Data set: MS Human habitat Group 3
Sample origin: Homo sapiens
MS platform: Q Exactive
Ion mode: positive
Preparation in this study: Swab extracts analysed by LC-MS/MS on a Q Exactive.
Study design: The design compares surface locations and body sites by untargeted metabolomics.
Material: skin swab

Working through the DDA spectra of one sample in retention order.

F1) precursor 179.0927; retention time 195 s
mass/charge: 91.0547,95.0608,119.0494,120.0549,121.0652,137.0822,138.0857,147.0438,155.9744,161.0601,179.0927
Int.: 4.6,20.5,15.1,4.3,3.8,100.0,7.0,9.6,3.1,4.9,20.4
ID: Ion formula probably C8H11N4O+.

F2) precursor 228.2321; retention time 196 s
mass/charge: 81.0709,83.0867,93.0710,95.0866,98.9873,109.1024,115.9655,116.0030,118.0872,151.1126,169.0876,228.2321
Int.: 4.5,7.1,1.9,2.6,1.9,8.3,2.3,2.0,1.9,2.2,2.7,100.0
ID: Composition C14H30NO+; not identified further.

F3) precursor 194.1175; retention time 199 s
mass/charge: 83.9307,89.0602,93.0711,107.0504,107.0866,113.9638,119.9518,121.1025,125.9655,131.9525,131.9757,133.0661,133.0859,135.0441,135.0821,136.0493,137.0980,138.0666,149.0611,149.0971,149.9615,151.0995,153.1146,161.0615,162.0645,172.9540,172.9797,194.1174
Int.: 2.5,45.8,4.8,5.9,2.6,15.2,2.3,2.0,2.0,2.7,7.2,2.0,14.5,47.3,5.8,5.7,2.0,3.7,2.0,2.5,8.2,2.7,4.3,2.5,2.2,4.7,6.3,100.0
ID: Composition C11H16NO2+; not identified further.

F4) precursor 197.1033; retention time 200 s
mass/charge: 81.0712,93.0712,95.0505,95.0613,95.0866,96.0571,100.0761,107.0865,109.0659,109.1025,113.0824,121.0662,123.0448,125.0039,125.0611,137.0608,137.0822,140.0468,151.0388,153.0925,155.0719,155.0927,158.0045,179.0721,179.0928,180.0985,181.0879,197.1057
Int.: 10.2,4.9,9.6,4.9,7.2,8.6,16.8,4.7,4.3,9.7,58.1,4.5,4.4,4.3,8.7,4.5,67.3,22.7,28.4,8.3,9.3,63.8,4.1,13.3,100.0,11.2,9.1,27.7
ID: Ion C8H13N4O2+, likely [M+H]+ of C8H12N4O2; structure open.

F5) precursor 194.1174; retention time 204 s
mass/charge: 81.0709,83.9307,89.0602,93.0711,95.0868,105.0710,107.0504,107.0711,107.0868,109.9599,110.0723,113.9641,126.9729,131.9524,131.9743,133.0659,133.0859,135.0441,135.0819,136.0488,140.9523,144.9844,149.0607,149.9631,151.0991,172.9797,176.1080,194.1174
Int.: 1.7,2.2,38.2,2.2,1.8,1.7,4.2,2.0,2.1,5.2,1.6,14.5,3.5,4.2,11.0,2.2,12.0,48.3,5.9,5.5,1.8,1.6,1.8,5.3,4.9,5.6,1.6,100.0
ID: Composition C11H16NO2+; not identified further.
